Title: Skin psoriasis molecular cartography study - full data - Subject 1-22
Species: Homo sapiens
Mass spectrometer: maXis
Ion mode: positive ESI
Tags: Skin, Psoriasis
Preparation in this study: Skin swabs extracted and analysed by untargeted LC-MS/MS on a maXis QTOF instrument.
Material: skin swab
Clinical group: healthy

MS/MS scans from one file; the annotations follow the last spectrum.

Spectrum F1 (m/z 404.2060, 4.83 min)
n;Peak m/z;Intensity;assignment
1;97.0248;2;
2;104.0420;3;
3;105.0704;100;C8H9+
4;106.0750;7;
5;109.0275;3;
6;111.0431;4;
7;121.0654;36;C8H9O+
8;129.0535;10;C6H9O3+
9;147.0662;8;C6H11O4+
10;167.0882;3;
11;215.1197;3;
12;224.0665;3;
13;267.1210;35;C14H19O5+
14;268.1174;4;
15;281.1051;11;
16;387.1805;60;C22H27O6+
17;388.1870;22;C22H28O6+•
18;389.1879;3;
Spectrum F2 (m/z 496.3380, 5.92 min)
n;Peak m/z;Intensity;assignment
1;104.1085;23;
2;139.1151;6;
3;167.1114;6;
4;183.1181;5;
5;184.0728;77;C5H15NO4P+
6;185.0720;8;
7;203.0647;4;
8;218.1494;5;
9;224.0856;7;
10;229.1490;5;
11;267.1537;6;
12;411.1791;7;
13;452.2777;5;C21H43NO7P+
14;456.9033;5;
15;463.2578;5;
16;477.2289;5;
17;478.3316;7;C24H49NO6P+
18;496.3390;100;precursor
Spectrum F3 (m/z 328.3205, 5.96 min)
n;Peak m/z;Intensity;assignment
1;91.0454;12;
2;133.1011;11;C10H13+
3;157.0983;12;
4;167.0551;11;
5;177.0193;12;
6;185.1305;11;
7;244.0908;12;
8;280.3021;4;
9;285.1876;11;
10;285.2791;15;C18H37O2+
11;286.0674;7;
12;293.2713;12;
13;310.3094;100;C20H40NO+
14;311.3291;13;
15;313.2366;15;
16;326.1182;9;
Spectrum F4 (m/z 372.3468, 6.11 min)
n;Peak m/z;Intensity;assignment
1;85.0316;4;
2;159.0150;5;
3;167.0590;4;
4;177.1631;3;
5;190.9559;7;
6;240.9905;4;
7;241.1870;4;
8;283.2622;100;C18H35O2+
9;284.2660;15;
10;298.2522;4;
11;309.0797;4;
12;317.1856;4;
13;343.1950;4;
14;354.3351;10;C22H44NO2+
15;369.1687;4;
16;370.3192;5;
17;370.3509;7;
18;372.3444;99;precursor
Spectrum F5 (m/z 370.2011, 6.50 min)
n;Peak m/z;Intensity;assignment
1;97.0654;4;C6H9O+
2;97.1080;3;
3;136.1215;4;
4;149.0228;18;C8H5O3+
5;150.0287;3;
6;167.0261;4;
7;179.0783;3;
8;208.1732;3;
9;209.0453;4;C13H7NO2+•
10;212.0693;5;C13H10NO2+
11;238.0520;4;
12;239.0585;7;C14H9NO3+•
13;240.0667;24;C14H10NO3+
14;263.0944;4;
15;268.0881;5;
16;331.1825;4;
17;368.2779;3;
18;370.1978;100;precursor
Spectrum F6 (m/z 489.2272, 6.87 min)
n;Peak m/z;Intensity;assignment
1;105.0702;100;C8H9+
2;106.0742;6;
3;119.0502;7;C8H7O+
4;121.0632;5;
5;147.1123;4;
6;189.0482;5;
7;233.1219;4;
8;249.1167;22;
9;250.1122;4;
10;369.1658;7;C29H21+
11;370.1801;4;
12;383.1472;6;C22H23O6+
13;384.1512;4;
14;391.3532;5;
15;408.3583;5;
16;487.2907;4;
17;487.3574;19;
18;489.2281;22;precursor
Spectrum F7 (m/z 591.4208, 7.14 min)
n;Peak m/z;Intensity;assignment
1;394.3603;2;
2;411.3610;100;C29H47O+
3;412.3644;22;
4;413.3634;3;
5;429.3746;11;C29H49O2+
6;430.3742;4;
7;589.4243;4;
8;591.4294;13;
Spectrum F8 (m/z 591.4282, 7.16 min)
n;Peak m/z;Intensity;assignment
1;123.0812;3;
2;133.0888;2;
3;411.3615;100;C29H47O+
4;412.3637;44;
5;413.3669;6;
6;429.3681;10;
7;430.3819;4;
8;589.4212;8;
9;591.4233;19;
Spectrum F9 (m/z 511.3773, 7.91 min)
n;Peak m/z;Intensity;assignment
1;175.1523;27;
2;177.1611;16;
3;189.1615;21;
4;191.1730;18;
5;201.1630;30;C15H21+
6;203.1805;79;C15H23+
7;221.1940;19;
8;235.1722;20;
9;237.1860;20;C15H25O2+
10;247.1591;23;
11;249.1851;28;C16H25O2+
12;263.2016;21;C17H27O2+
13;281.2262;17;C21H29+
14;391.3352;16;C29H43+
15;451.3570;100;C31H47O2+
16;452.3580;23;
17;509.3870;35;
18;511.3749;18;precursor
Spectrum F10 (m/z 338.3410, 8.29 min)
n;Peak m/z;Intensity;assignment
1;95.0847;2;C7H11+
2;97.0645;2;C6H9O+
3;97.1008;2;C7H13+
4;107.0881;2;
5;111.0812;1;C7H11O+
6;111.1141;1;
7;114.0926;1;
8;149.1310;2;
9;156.1360;2;
10;170.1544;2;C10H20NO+
11;184.1696;2;C11H22NO+
12;212.1995;2;C13H26NO+
13;226.2132;2;
14;240.2324;1;C15H30NO+
15;303.3050;5;C22H39+
16;321.3147;12;C22H41O+
17;322.3155;4;
18;338.3409;100;precursor
Spectrum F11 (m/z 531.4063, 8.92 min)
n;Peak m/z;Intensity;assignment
1;97.1003;10;C7H13+
2;99.1166;3;C7H15+
3;105.0011;43;C3H5O2S+
4;106.0044;5;
5;111.1158;9;C8H15+
6;113.1326;7;C8H17+
7;123.0097;5;C3H7O3S+
8;178.0242;3;
9;195.0323;4;
10;196.0382;3;
11;273.1871;43;C15H29O2S+
12;274.1870;4;
13;291.2007;20;C15H31O3S+
14;292.1967;4;
15;345.2119;19;
16;346.2163;7;
17;513.4000;5;
18;531.4072;100;precursor

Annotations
F1 (404.2060): C22H30NO6+; most likely C22H26O6 as [M+NH4]+. No structure assigned.
Chance of each structure for C22H26O6 [M+NH4]+: Cc1ccc(C2OC3COC(c4ccc(C)cc4)OC3C(C(O)CO)O2)cc1 0.47; Cc1cccc(C2OC3COC(c4cccc(C)c4)OC3C(C(O)CO)O2)c1 0.06; Cc1ccccc1C1OC2COC(c3ccccc3C)OC2C(C(O)CO)O1 0.05; Cc1ccc(C2OCC(C3OC(c4ccc(C)cc4)OC3C(O)CO)O2)cc1 0.04; none of these 0.38
F2 (496.3380): Ion formula C24H51NO7P+; adduct and structure open. Class: Glycerophospholipids. Estimated probability 0.99.
F3 (328.3205): Ion formula C20H42NO2+; adduct and structure open.
Chance of each structure for C20H41NO2 [M+H]+: N,N-Dimethylsphingosine, CCCCCCCCCCCCCC=CC(O)C(CO)N(C)C 0.16; 6-(tetradecylamino)hexanoic acid, CCCCCCCCCCCCCCNCCCCCC(=O)O 0.08; none of these 0.76
F4 (372.3468): Ion formula C22H46NO3+; adduct and structure open.
F5 (370.2011): Ion formula C22H28NO4+; adduct and structure open.
F6 (489.2272): Ion formula C30H33O6+; adduct and structure open. Another ion of the same compound would help confirm this.
F7 (591.4208): C35H59O7+; most likely C35H58O7 as [M+H]+. No structure assigned. Estimated probability 0.93.
Chance of each structure for C35H58O7 [M+H]+: CCC(CCC(C)C1CCC2C3C(=O)C=C4CC(OC5OC(CO)C(O)C(O)C5O)CCC4(C)C3CCC12C)C(C)C 0.47; none of these 0.53
F8 (591.4282): C35H59O7+; most likely C35H58O7 as [M+H]+. No structure assigned.
Chance of each structure for C35H58O7 [M+H]+: CCC(CCC(C)C1CCC2C3C(=O)C=C4CC(OC5OC(CO)C(O)C(O)C5O)CCC4(C)C3CCC12C)C(C)C 0.47; none of these 0.53
F9 (511.3773): Ion formula C33H51O4+; adduct and structure open.
F10 (338.3410): C22H44NO+; most likely C22H43NO as [M+H]+. No structure assigned. Class: Fatty Acyls. Estimated probability 0.95.
F11 (531.4063): Level 3: C30H58O5S | [M+H]+ | CCCCCCCCCCCCOC(=O)CCSCCC(=O)OCCCCCCC(O)CCCCC or isomer Chain isomers are possible. Class: Organic acids and derivatives / Carboxylic acids and derivatives.
